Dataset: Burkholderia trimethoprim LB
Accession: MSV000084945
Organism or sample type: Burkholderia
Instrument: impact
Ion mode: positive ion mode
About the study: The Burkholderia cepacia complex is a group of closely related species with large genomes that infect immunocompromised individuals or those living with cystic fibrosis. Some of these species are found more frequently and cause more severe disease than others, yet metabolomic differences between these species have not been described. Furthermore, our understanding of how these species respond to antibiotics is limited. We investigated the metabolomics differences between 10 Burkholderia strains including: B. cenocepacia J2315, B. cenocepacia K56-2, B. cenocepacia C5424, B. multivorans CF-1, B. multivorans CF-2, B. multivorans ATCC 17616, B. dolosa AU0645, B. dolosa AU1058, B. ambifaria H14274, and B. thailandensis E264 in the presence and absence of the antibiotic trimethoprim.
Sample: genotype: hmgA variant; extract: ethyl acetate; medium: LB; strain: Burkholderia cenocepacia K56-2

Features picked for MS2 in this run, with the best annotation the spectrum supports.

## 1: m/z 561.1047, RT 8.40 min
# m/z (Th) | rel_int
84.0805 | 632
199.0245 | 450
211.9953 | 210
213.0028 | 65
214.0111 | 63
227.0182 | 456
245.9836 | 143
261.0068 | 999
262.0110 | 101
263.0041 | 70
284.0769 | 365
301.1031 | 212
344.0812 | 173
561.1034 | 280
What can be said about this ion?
No confident match or formula.

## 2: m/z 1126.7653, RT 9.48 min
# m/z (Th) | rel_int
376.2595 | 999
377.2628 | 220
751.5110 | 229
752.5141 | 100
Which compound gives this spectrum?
Unknown.

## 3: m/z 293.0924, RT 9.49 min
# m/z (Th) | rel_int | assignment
205.0759 | 999 | C14H9N2+ loss of C3H4O3
206.0789 | 152 | 
233.0710 | 597 | C15H9N2O+ loss of C2H4O2
234.0739 | 82 | 
251.0806 | 98 | C15H11N2O2+ loss of C2H2O
261.0650 | 260 | C16H9N2O2+ loss of CH4O
262.0687 | 47 | 
279.0768 | 108 | C16H11N2O3+ loss of CH2
293.0913 | 560 | C17H13N2O3+ (precursor)
Best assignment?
Ion C17H13N2O3+, likely [M+H]+ of C17H12N2O3; structure open.
Candidates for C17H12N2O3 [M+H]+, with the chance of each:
Phaitanthrin e, COC(=O)c1c2ccccc2n2c(=O)c3ccccc3[nH]c12: 0.08
COC(=O)c1cc(O)c2nccc3c2c1Nc1ccccc1-3 (in silico): 0.07
COC(=O)c1cccc2c1[nH]c1c(=O)c3ccccc3[nH]c12: 0.06
methyl 1-(furan-3-yl)-9H-pyrido[3,4-b]indole-3-carboxylate, COC(=O)c1cc2c([nH]c3ccccc32)c(-c2ccoc2)n1: 0.04
not listed: 0.75

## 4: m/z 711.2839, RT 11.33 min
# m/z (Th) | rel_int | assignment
195.0626 | 402 | C8H12NaO4+
281.0998 | 999 | C12H18NaO6+
282.1031 | 115 | 
325.3210 | 53 | 
343.3306 | 61 | 
367.1359 | 675 | C16H24NaO8+
368.1395 | 111 | 
391.1534 | 93 | C24H23O5+
453.1736 | 421 | 
454.1757 | 95 | 
539.2103 | 126 | 
625.2470 | 68 | 
711.2838 | 956 | C32H48NaO16+ (precursor)
Identity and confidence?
Ion formula C32H48NaO16+; adduct and structure open.

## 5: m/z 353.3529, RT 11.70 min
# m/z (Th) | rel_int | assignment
69.0702 | 36 | C5H9+
81.0699 | 23 | 
83.0851 | 32 | C6H11+
86.0962 | 602 | C5H12N+
87.1002 | 35 | 
95.0851 | 38 | C7H11+
103.1226 | 28 | C5H15N2+
336.3251 | 35 | C22H42NO+ loss of NH3
353.3521 | 999 | C22H45N2O+ (precursor)
What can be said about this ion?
Ion C22H45N2O+, likely [M+H]+ of C22H44N2O; structure open.
